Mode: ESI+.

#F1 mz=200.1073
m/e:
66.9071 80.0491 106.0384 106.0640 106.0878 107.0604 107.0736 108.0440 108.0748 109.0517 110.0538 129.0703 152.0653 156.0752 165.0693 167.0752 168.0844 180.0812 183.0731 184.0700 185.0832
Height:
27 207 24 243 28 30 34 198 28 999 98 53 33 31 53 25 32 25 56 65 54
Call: C13H14NO+; most likely C13H13NO as [M+H]+. No structure assigned. Class: Benzene and substituted derivatives. Observed at 5.4 min.
Peaks:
- 80.0491 C5H6N+
- 106.0640 C7H8N+
- 108.0440 C6H6NO+
- 109.0517 C6H7NO+•
- 129.0703 C10H9+
- 165.0693 C13H9+

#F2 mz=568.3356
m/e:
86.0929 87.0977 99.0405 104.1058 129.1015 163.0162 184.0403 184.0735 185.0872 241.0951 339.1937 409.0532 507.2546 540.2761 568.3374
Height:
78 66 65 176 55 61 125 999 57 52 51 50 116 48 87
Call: LPC 22:6, C30H50NO7P, [M+H]+; lysophosphatidylcholine by its class-specific fragments. Observed at 6.5 min.
Peaks:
- 104.1058 C5H14NO+
- 184.0403 C11H6NO2+
- 184.0735 C5H15NO4P+
- 339.1937 C15H32O6P+
- 568.3374 C30H51NO7P+ precursor

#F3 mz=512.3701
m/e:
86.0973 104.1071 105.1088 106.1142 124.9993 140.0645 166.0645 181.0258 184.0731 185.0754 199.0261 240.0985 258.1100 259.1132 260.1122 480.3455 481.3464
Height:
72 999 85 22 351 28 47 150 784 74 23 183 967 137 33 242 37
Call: C25H55NO7P+; most likely C25H54NO7P as [M+H]+. No structure assigned. Class: Glycerophospholipids. Observed at 6.8 min.
Peaks:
- 86.0973 C5H12N+
- 104.1071 C5H14NO+
- 124.9993 C2H6O4P+
- 181.0258 C5H10O5P+
- 184.0731 C5H15NO4P+
- 240.0985 C8H19NO5P+
- 480.3455 C24H51NO6P+
Candidates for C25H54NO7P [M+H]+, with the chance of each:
- 0.23 1-O-(2-methoxyhexadecyl)-glycerol-3-phosphocholine, CCCCCCCCCCCCCCC(COCC(O)COP(=O)([O-])OCC[N+](C)(C)C)OC
- 0.13 CCCCCCCCCCCCCCCC(OC)OCC(O)COP(=O)([O-])OCC[N+](C)(C)C (in silico)
- 0.64 something else

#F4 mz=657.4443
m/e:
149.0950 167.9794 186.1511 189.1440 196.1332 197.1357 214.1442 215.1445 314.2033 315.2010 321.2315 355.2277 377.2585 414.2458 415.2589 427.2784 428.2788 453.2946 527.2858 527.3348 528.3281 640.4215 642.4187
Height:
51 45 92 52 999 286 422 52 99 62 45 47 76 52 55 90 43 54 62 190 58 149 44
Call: Formula C33H57N3O9, ion [M+NH4]+. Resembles Enniatin B (CC(C)C1OC(=O)C(C(C)C)N(C)C(=O)C(C(C)C)OC(=O)C(C(C)C)N(C)C(=O)C(C(C)C)OC(=O)C(C(C)C)N(C)C1=O) but not peak for peak; possibly an isomer. (Peptidomimetics). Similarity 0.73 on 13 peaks. Observed at 7.8 min.
Peaks:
- 196.1332 C11H18NO2+
- 214.1442 C11H20NO3+
- 315.2010 C14H27N4O4+

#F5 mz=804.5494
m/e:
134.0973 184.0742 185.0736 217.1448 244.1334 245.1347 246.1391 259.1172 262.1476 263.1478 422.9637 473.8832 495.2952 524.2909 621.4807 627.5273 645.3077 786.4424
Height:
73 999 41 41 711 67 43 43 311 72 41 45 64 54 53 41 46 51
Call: phosphatidylcholine; PC 38:7; C46H78NO8P; [M+H]+. Observed at 8.0 min.
Peaks:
- 134.0973 C9H12N+
- 244.1334 C15H18NO2+

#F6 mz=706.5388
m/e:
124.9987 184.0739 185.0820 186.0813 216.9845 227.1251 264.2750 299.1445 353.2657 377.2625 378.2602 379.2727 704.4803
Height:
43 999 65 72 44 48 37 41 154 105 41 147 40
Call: Level 3: PC 30:0 | C38H76NO8P | [M+H]+. Observed at 8.2 min.
Peaks:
- 124.9987 C2H6O4P+
- 353.2657 C21H37O4+

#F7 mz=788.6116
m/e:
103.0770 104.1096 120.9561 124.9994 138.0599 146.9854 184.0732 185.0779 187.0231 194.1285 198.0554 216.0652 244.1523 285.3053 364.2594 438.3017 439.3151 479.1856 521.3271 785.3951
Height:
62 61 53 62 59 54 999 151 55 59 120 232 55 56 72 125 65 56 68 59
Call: Lipid PC 36:1 (C44H86NO8P, [M+H]+); chains and positions are not fixed. Observed at 8.8 min.
Peaks:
- 124.9994 C2H6O4P+
- 184.0732 C5H15NO4P+
- 198.0554 C12H8NO2+
- 216.0652 C12H10NO3+
- 244.1523 C12H22NO4+
- 364.2594 C18H39NO4P+
- 439.3151 C22H48O6P+

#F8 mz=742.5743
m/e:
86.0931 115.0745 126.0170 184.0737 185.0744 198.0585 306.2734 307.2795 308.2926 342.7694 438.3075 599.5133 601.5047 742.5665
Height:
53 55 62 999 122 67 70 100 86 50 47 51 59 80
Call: Lipid: PC O-34:3 (C42H80NO7P, [M+H]+). Observed at 9.5 min.
Peaks:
- 115.0745 C6H11O2+
- 126.0170 C5H4NO3+
- 184.0737 C5H15NO4P+
- 308.2926 C20H38NO+
- 599.5133 C36H72O4P+
- 742.5665 C42H81NO7P+ precursor

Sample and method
Species: Mus musculus
Mass spectrometer: maXis
Method: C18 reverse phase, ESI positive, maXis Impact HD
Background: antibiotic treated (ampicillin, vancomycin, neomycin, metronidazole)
Material: stomach
Treatment: vehicle gavage
Extract: methanol-water (7:3)
Health: healthy
Project: Antibiotic Mice All Tissue
Keywords: Antibiotics, Bile Acids, Mice tissue
